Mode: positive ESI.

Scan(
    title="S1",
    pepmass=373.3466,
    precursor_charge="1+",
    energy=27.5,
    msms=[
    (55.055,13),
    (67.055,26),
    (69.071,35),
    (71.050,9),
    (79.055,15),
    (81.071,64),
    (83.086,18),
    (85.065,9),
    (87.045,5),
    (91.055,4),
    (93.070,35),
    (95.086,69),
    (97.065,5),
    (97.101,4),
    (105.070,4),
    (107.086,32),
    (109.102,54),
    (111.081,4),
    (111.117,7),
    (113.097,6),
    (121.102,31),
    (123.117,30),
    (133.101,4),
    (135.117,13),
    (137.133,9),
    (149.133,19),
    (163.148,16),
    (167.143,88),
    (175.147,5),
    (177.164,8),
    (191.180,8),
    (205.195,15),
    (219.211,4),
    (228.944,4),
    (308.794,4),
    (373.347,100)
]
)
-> Assigned ions: 167.143 C11H19O+, 95.086 C7H11+, 81.071 C6H9+. The ion is C26H45O+.

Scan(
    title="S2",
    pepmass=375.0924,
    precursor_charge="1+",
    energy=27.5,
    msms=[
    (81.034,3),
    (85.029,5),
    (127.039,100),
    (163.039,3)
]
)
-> The ion is C15H19O11+.

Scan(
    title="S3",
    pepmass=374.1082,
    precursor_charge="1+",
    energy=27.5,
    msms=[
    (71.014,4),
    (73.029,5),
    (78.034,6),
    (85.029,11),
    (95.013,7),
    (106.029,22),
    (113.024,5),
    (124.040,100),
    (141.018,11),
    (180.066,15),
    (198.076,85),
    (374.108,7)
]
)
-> The ion is C15H20NO10+. Likely class: Organooxygen compounds.

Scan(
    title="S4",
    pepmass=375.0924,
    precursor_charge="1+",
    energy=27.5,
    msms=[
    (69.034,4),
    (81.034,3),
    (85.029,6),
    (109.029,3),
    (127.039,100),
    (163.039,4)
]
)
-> Fragments: 163.039 C9H7O3+, 127.039 C6H7O3+, 85.029 C4H5O2+. Likely formula C15H18O11 ([M+H]+, ion C15H19O11+).
Ranked candidates for C15H18O11 [M+H]+: Cc1occc(=O)c1OC1OC(COC(=O)CC(=O)O)C(O)C(O)C1O (in silico) (20%) | something else (80%)

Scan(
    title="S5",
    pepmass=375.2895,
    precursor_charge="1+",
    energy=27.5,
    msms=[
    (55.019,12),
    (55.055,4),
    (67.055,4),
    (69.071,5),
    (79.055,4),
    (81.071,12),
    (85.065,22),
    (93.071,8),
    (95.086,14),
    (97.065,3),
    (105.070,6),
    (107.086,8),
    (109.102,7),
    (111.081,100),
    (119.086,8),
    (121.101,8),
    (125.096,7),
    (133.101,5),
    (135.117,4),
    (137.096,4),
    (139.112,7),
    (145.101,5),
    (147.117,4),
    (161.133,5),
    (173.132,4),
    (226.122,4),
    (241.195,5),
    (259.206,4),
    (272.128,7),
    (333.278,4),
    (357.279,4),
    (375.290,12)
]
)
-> Peaks explained: 111.081 C7H11O+, 95.086 C7H11+, 93.071 C7H9+, 85.065 C5H9O+, 81.071 C6H9+, 55.019 C3H3O+. The ion is C24H39O3+.

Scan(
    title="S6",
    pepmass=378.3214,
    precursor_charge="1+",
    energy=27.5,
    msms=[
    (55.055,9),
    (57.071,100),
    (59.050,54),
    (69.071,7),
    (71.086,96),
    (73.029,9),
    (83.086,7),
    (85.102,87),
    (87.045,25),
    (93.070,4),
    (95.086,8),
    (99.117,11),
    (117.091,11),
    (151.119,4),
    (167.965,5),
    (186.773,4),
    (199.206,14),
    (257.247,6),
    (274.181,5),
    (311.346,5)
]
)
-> Likely formula C20H40O5 ([M+NH4]+, ion C20H44NO5+).

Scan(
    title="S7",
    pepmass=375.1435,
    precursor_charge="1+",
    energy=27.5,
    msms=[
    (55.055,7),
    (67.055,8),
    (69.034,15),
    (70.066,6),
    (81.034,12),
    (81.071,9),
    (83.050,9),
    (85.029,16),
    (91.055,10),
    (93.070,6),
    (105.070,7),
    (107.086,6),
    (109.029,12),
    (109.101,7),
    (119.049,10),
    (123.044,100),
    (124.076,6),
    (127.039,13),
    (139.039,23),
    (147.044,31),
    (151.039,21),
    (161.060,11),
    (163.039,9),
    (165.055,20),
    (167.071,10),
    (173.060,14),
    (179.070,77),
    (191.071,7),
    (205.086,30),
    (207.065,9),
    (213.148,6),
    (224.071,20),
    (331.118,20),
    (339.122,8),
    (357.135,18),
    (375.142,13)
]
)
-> Likely formula C20H22O7 ([M+H]+, ion C20H23O7+).

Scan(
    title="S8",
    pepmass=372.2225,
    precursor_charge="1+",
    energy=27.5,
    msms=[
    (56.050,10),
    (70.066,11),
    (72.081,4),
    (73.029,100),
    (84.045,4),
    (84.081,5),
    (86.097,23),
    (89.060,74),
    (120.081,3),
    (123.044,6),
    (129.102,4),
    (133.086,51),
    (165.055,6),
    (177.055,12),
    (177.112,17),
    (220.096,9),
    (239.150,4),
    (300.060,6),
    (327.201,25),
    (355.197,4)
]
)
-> The ion is C15H34NO9+. Likely class: Carboxylic acids and derivatives.

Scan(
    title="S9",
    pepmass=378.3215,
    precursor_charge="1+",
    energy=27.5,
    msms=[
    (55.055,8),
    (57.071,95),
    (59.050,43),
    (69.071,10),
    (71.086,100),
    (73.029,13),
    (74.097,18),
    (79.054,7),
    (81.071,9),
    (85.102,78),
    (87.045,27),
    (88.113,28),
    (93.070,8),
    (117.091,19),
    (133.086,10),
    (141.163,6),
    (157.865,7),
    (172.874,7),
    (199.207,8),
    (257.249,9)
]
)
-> The ion is C20H44NO5+.

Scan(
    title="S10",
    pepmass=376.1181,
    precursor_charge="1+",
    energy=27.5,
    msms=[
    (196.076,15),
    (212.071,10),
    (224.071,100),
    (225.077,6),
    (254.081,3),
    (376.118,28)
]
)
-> The ion is C22H18NO5+.

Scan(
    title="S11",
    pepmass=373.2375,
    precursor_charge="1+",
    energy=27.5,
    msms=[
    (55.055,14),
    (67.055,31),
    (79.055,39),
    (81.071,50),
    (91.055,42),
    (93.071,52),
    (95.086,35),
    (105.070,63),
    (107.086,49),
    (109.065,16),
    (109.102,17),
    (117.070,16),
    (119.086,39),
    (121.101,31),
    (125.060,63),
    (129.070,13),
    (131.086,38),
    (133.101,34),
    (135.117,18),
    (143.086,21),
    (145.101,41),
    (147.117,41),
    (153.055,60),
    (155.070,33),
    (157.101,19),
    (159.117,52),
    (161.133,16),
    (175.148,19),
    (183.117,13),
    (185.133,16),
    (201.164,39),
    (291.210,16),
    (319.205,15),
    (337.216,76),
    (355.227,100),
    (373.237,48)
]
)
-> The ion is C23H33O4+. Likely class: Steroids and steroid derivatives.

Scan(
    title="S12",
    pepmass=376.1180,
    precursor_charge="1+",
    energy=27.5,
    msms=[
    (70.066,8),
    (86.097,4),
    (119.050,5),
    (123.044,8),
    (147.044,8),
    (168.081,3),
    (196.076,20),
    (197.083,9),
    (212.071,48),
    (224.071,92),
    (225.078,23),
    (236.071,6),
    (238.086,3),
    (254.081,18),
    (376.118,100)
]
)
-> Main product ions: 224.071 C14H10NO2+, 212.071 C13H10NO2+. The ion is C22H18NO5+.

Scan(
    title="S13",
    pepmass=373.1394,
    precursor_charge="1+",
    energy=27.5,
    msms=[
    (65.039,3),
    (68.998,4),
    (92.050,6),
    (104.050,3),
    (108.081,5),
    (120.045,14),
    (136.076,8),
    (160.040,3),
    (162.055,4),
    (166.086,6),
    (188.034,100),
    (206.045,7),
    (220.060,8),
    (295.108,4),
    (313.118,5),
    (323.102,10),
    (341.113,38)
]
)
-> Likely formula C19H20N2O6 ([M+H]+, ion C19H21N2O6+).

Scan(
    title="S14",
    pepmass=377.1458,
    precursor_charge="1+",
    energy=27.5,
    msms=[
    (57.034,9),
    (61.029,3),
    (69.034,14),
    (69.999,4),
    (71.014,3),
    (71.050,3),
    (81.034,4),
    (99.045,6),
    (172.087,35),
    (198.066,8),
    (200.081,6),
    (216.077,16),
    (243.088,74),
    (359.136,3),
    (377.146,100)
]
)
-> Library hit: Riboflavin; C17H20N4O6; [M+H]+; Cc1cc2nc3c(=O)[nH]c(=O)nc-3n(CC(O)C(O)C(O)CO)c2cc1C. (Organoheterocyclic compounds > Pteridines and derivatives).

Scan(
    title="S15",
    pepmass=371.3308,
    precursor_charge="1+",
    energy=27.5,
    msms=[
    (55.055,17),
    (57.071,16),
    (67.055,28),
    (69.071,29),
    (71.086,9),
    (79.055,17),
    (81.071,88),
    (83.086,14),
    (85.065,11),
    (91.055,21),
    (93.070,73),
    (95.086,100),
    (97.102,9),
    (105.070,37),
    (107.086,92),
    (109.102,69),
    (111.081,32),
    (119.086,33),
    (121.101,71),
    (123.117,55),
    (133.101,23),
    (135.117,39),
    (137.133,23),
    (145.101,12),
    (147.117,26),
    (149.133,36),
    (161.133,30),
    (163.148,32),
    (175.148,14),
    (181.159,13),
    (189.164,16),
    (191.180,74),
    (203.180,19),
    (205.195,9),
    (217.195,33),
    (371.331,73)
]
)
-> The ion is C26H43O+.

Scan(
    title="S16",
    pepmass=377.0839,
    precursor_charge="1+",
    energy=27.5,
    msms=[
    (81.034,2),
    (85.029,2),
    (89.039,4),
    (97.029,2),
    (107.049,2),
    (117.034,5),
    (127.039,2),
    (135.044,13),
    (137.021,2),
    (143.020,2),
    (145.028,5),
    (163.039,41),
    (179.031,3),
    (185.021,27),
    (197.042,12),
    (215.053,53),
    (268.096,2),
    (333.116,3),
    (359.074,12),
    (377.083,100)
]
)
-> Fragment formulas: 215.053 C7H12NaO6+, 163.039 C9H7O3+. [M+Na]+ of C16H18O9. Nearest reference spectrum Chlorogenic Acid, O=C(C=Cc1ccc(O)c(O)c1)OC1CC(O)(C(=O)O)CC(O)C1O; the fit is partial, so an isomer is as likely. Belongs to Organic oxygen compounds > Organooxygen compounds.

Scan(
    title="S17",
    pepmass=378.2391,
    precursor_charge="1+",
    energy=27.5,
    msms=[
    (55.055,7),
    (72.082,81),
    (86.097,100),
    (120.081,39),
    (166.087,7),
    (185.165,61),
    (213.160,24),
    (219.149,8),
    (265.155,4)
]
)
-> Likely formula C20H31N3O4 ([M+H]+, ion C20H32N3O4+). Likely class: Polypeptides.
Ranked candidates for C20H31N3O4 [M+H]+: Ile-Val-Phe, CCC(C)C(N)C(=O)NC(C(=O)NC(Cc1ccccc1)C(=O)O)C(C)C (44%) | Leu-Val-Phe, CC(C)CC(N)C(=O)NC(C(=O)NC(Cc1ccccc1)C(=O)O)C(C)C (4%) | Val-Ile-Phe, CCC(C)C(NC(=O)C(N)C(C)C)C(=O)NC(Cc1ccccc1)C(=O)O (3%) | something else (49%)

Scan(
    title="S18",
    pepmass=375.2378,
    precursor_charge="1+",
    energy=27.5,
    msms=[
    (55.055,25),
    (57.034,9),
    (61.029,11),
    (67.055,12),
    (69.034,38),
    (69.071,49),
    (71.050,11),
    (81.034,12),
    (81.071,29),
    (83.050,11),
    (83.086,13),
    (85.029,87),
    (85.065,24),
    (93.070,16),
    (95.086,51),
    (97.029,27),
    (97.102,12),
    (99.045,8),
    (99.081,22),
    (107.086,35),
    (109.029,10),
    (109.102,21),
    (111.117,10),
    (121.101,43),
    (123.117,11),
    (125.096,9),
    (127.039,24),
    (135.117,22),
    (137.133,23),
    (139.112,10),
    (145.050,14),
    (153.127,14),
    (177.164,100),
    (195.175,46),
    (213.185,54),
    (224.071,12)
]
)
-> The ion is C19H35O7+.

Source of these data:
Source given for the study: Tamarindus indica
Instrument: Q Exactive
Title: Reference metabolome of Tamarindus indica, several tissues, redundant spectra removed
